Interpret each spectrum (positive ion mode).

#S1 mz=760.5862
strong (>30%): 184.0741 760.5822 [C42H83NO8P+ (precursor)]
medium (5-30%): 158.9622 264.0591 278.1549 [C19H20NO+] 332.0933 366.1450 369.2666 377.3221 399.2454 448.2970 449.3059 694.8048 758.5525
Call: PC 34:1, C42H82NO8P, [M+H]+; phosphatidylcholine by its class-specific fragments. tR 712 s.

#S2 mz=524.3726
strong (>30%): 184.0728 [C5H15NO4P+] 524.3679 [C26H55NO7P+ (precursor)]
medium (5-30%): 195.0574 258.1133 298.9525 336.8063 362.0435 371.1619 424.9364 439.6835 506.3499 521.7786 522.5963 522.8146
Call: [M+H]+ of LPC 18:0, C26H54NO7P (rule-based lipid annotation). tR 608 s.

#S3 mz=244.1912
strong (>30%): 226.1798 [C13H24NO2+]
medium (5-30%): 97.0980 107.0855 [C8H11+] 173.1311 [C13H17+] 180.1724 [C12H22N+] 181.1600 [C12H21O+] 198.1865 [C12H24NO+] 208.1674 [C13H22NO+] 209.1666 227.1809
weak (<5%): 115.0731 123.0812 123.1188 142.1232 [C8H16NO+]
Call: C13H26NO3+; most likely C13H25NO3 as [M+H]+. No structure assigned. Confidence 0.87. tR 364 s.

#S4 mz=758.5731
strong (>30%): 184.0730 [C5H15NO4P+] 393.2977 [C24H41O4+] 756.5541
medium (5-30%): 150.1259 [C10H16N+] 185.0774 186.0789 391.2931 [C21H44O4P+] 439.2880 524.3412 583.3813 725.5542 739.5698 754.5944 755.5308
Call: phosphatidylcholine; PC 34:2; C42H80NO8P; [M+H]+. tR 795 s.

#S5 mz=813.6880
strong (>30%): 184.0730 [C5H15NO4P+] 813.6837 [C47H94N2O6P+ (precursor)]
medium (5-30%): 125.0086 183.0948 184.0358 [C4H11NO5P+] 257.1295 318.8489 463.3033 635.6362 697.3984 729.7833 751.7688 771.4637 774.7064
Call: Level 3: SM 42:2;O2 | C47H93N2O6P | [M+H]+. tR 594 s.

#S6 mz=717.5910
strong (>30%): 184.0728 [C5H15NO4P+]
medium (5-30%): 97.1021 [C7H13+] 124.9993 184.1735 185.0761 263.2771 296.9156 391.0052 574.4691 575.5514 577.5399 627.7782 686.0196 717.5822 [C40H82N2O6P+ (precursor)]
Call: SM 35:1;O2, C40H81N2O6P, [M+H]+; sphingomyelin by its class-specific fragments. tR 694 s.

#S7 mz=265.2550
strong (>30%): 247.2417 [C18H31+] 265.2527 [C18H33O+ (precursor)]
medium (5-30%): 107.0832 109.0997 [C8H13+] 121.1007 [C9H13+] 135.1166 [C10H15+] 136.1187 137.1310 [C10H17+] 149.1329 [C11H17+] 151.1460 [C11H19+] 163.1431 166.1681 181.1577 [C12H21O+] 248.2463
Call: The ion is C18H33O+. Confidence 0.94. tR 714 s.

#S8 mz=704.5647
strong (>30%): 150.1267 [C10H16N+] 151.1292 158.9625 184.0714 [C5H15NO4P+] 563.5346 [C37H71O3+] 701.6484 702.5446
medium (5-30%): 136.1090 212.1036 [C7H19NO4P+] 281.1544 [C19H21O2+] 331.2314 486.9086 594.1534 702.6710
Call: Level 3: PC O-31:1 | C39H78NO7P | [M+H]+. tR 841 s.

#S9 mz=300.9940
strong (>30%): 165.9779 [C7H4NS2+] 300.9922 [C14H9N2S3+ (precursor)]
medium (5-30%): 166.9840
weak (<5%): 108.0031 122.0046 130.0371 135.0104 138.9698 167.9733 168.9823 183.9852 225.0482 268.0092 269.0145
Call: C14H9N2S3+; most likely C14H8N2S3 as [M+H]+. No structure assigned. Confidence 0.93. tR 585 s.
Possible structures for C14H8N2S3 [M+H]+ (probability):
- 2-(1,3-benzothiazol-2-ylsulfanyl)-1,3-benzothiazole, c1ccc2sc(Sc3nc4ccccc4s3)nc2c1 35%
- 1-isothiocyanato-4-(4-isothiocyanatophenyl)sulfanylbenzene, S=C=Nc1ccc(Sc2ccc(N=C=S)cc2)cc1 6%
- not listed 59%

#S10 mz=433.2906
strong (>30%): 177.0481 [C9H9N2S+] 195.0584 [C9H11N2OS+] 433.2863 [C25H41N2O2S+ (precursor)]
medium (5-30%): 137.0231 150.0390 151.0335 [C7H7N2S+] 152.0349 178.0507 179.0485 [C13H7O+] 196.0636 226.9489 262.9027 283.2624 [C18H35O2+] 415.2720 [C25H39N2OS+]
Call: C25H41N2O2S+; most likely C25H40N2O2S as [M+H]+. No structure assigned. Likely class: Benzothiazoles. Confidence 0.94. tR 799 s.
Possible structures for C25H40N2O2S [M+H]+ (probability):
- CCCCCCCCCCCCCCCC(=O)OCCNc1nc2ccccc2s1 (in silico) 12%
- not listed 88%

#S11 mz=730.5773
strong (>30%): 184.0724 [C5H15NO4P+] 587.5395 [C39H71O3+] 589.5542 [C39H73O3+] 590.5551 730.5714 [C41H81NO7P+ (precursor)]
medium (5-30%): 150.1256 [C10H16N+] 308.2964 [C20H38NO+] 685.4313 686.4324 687.4478 726.5423 727.4763 727.9673 728.5545
Call: The ion is C41H81NO7P+. Likely class: Glycerophospholipids. Confidence 0.93. tR 814 s.

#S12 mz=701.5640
strong (>30%): 184.0726 [C5H15NO4P+]
medium (5-30%): 158.9847 [C5H4O4P+] 164.0049 179.0617 185.0798 262.2544 [C18H32N+] 437.9951 440.9865 510.7850 563.5381 609.4541 613.3071 644.0151 698.5078
Call: SM 34:2;O2, C39H77N2O6P, [M+H]+; sphingomyelin by its class-specific fragments. tR 664 s.

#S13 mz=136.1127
strong (>30%): 136.1116 [C9H14N+ (precursor)]
medium (5-30%): 89.9740 113.9637 120.0813 [C8H10N+] 121.0892 122.0971 [C8H12N+] 133.9697
weak (<5%): 110.9793
Call: The ion is C9H14N+. Confidence 0.99. tR 426 s.

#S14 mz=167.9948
strong (>30%): 135.0130 167.9932 [C7H6NS2+ (precursor)]
medium (5-30%): 108.0038 109.0107 [C6H5S+] 124.0194 [C6H6NS+] 136.0206 [C7H6NS+]
weak (<5%): 92.0490 [C6H6N+] 110.0178 123.0150 134.0042 138.9702 139.9785 145.0148 152.0211
Call: C7H5NS2, [M+H]+: 2-Mercaptobenzothiazole or an isomer (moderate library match). c1cccc2sc(=S)[nH]c12. (Organoheterocyclic compounds > Benzothiazoles). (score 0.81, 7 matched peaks). tR 301 s.

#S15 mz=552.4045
strong (>30%): 184.0740 552.4006 [C28H59NO7P+ (precursor)]
medium (5-30%): 104.1065 [C5H14NO+] 127.0362 166.0629 184.1167 185.0769 258.1138 288.9316 328.2310 354.9369 402.9678 507.2915 549.3726
Call: Level 3: LPC 20:0 | C28H58NO7P | [M+H]+. tR 624 s.

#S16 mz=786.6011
strong (>30%): 184.0723 [C5H15NO4P+]
medium (5-30%): 146.9851 [C4H4O4P+] 150.1249 184.1171 185.0729 226.9449 725.5483 [C42H78O7P+] 764.8493 783.5261 783.8699 784.2103 784.5631 784.6757 786.5933 [C44H85NO8P+ (precursor)]
Call: The ion is C44H85NO8P+. Confidence 0.92. tR 781 s.

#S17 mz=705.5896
strong (>30%): 184.0728 [C5H15NO4P+]
medium (5-30%): 125.0004 [C2H6O4P+] 185.0792 283.2799 310.3072 [C20H40NO+] 563.5368 564.5459 703.5687 705.5908 [C39H82N2O6P+ (precursor)]
weak (<5%): 111.1179 [C8H15+] 417.1534 561.5176 644.0144 702.5677
Call: Fragments are those of a sphingomyelin. Mass fits SM 34:0;O2, C39H81N2O6P, as [M+H]+. tR 709 s.

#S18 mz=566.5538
strong (>30%): 264.2658 [C18H34N+] 282.2749 548.5321 549.5452 564.5472 566.5468 [C36H72NO3+ (precursor)]
medium (5-30%): 150.1325 158.9611 226.9484 252.2680 [C17H34N+] 283.2724 300.2892 [C18H38NO2+] 310.3068 [C20H40NO+] 530.5166
Call: ceramide; Cer 18:1;O2/18:0; C36H71NO3; [M+H]+. tR 830 s.

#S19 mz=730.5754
strong (>30%): 184.0725 [C5H15NO4P+] 589.5494
medium (5-30%): 135.0015 322.3090 [C21H40NO+] 343.1880 364.1902 393.0345 438.8871 445.2473 590.5596 [C35H77NO3P+] 661.9697 727.5737 728.5715 730.5717 [C41H81NO7P+ (precursor)]
Call: Tentative composition C41H81NO7P+. Confidence 0.78. tR 709 s.

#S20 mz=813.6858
strong (>30%): 184.0722 [C5H15NO4P+] 813.6863 [C47H94N2O6P+ (precursor)]
medium (5-30%): 98.9840 [H4O4P+] 125.0036 185.0801 336.9121 489.4496 526.4612 574.9266 610.3138 644.0174 658.9003 717.3152 779.0659
Call: [M+H]+ of SM 42:2;O2, C47H93N2O6P (rule-based lipid annotation). tR 626 s.

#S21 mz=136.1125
strong (>30%): 136.1117 [C9H14N+ (precursor)]
medium (5-30%): 108.0823 [C7H10N+] 120.0809 [C8H10N+] 121.0883 122.0934 132.0053 134.0969
weak (<5%): 134.0735
Call: The ion is C9H14N+. Confidence 0.92. tR 584 s.

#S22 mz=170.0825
strong (>30%): 134.0593 [C8H8NO+] 152.0700 [C8H10NO2+] 170.0814 [C8H12NO3+ (precursor)]
medium (5-30%): 98.9746 119.0172 128.0202 129.0694 138.0285 140.0043 149.0300 153.0719 158.0247 158.9943 162.0326
Call: C8H12NO3+; most likely C8H11NO3 as [M+H]+. No structure assigned. Confidence 0.90. tR 18 s.
Possible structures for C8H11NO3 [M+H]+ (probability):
- pyridoxine, Cc1ncc(CO)c(CO)c1O 32%
- 2,5-bis(hydroxymethyl)-4-methylpyridin-3-ol, Cc1c(CO)cnc(CO)c1O 4%
- not listed 64%

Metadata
Species: Lactobacillus fermentum
MS platform: maXis
Preparation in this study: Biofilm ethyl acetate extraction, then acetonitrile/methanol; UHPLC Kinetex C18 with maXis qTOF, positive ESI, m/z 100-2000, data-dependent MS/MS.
Material: biofilm extract
Dataset: LCMS data from oral isolates during in vitro metabolism of sugar and lactate
Tags: oral bacteria
MassIVE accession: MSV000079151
